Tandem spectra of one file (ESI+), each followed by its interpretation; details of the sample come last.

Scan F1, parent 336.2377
83.050:8[C5H7O+] 101.060:36[C5H9O2+] 111.044:50[C6H7O2+] 129.055:52[C6H9O3+] 147.065:36[C6H11O4+] 179.107:4[C11H15O2+] 197.117:6 215.128:86 259.144:7 301.201:100[C16H29O5+]
Result: C16H34NO6+; most likely C16H30O6 as [M+NH4]+. No structure assigned. Class: Fatty Acyls. Observed at 7.4 min.
Chance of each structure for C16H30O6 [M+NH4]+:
- bis(5-hydroxypentyl) hexanedioate, O=C(CCCCC(=O)OCCCCCO)OCCCCCO: 9%
- bis(3-hydroxy-2,2-dimethylpropyl) hexanedioate, CC(C)(CO)COC(=O)CCCCC(=O)OCC(C)(C)CO: 7%
- bis(4-hydroxy-2-methylbutan-2-yl) hexanedioate, CC(C)(CCO)OC(=O)CCCCC(=O)OC(C)(C)CCO: 3%
- other: 81%

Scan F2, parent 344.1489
147.044:15[C9H7O2+] 157.065:7[C11H9O+] 183.081:8[C13H11O+] 217.101:8[C17H13+] 221.096:20[C16H13O+] 235.112:51[C17H15O+] 245.096:8[C18H13O+] 249.091:17[C17H13O2+] 253.122:12[C17H17O2+] 263.106:85[C18H15O2+] 281.117:68[C18H17O3+] 291.101:18[C19H15O3+] 309.112:100[C19H17O4+] 327.122:31[C19H19O5+]
Result: The ion is C19H22NO5+. Observed at 7.4 min.

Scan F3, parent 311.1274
91.055:16[C7H7+] 93.070:15[C7H9+] 105.070:16[C8H9+] 147.044:18[C9H7O2+] 159.081:22[C11H11O+] 219.117:26[C17H15+] 221.096:15[C16H13O+] 223.112:47[C16H15O+] 237.127:57[C17H17O+] 247.112:26[C18H15O+] 251.106:23[C17H15O2+] 265.122:100[C18H17O2+] 275.105:17 293.116:33
Result: The ion is C19H19O4+. Observed at 7.5 min.
Chance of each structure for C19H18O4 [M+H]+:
- Cc1cc(=O)cc2c3c1C1OC4C5OC(=O)C(CC2)(C4C)C3C15: 36%
- CC1=C2C3=C(CCC45C(=O)OC6C(OC2C6C34)C5C)C2C(=O)C12: 8%
- Cc1cc(=O)cc2c3c1C1OC4C(C)C(C2)C2C(=O)OC4C1C32: 3%
- Cc1cc(=O)cc2c3c1C(=O)C1C4CC(C)C(CC2)(C(=O)O4)C31 (in silico): 3%
- other: 50%

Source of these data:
Source given for the study: environmental samples
Mass spectrometer: Q Exactive
Study design: Dissolved organic matter was collected from seawater at reef and nearshore sites around Aruba to profile its chemistry by untargeted mass spectrometry. Reef and nearshore site types are compared, with extraction and analysis blanks included.
Material: seawater dissolved organic matter
Setting: nearshore
Method: C18 reverse phase, Q Exactive
Depth (m): 10
Extract: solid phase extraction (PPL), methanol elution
Project: DOM samples from Aruba 2019
Accession: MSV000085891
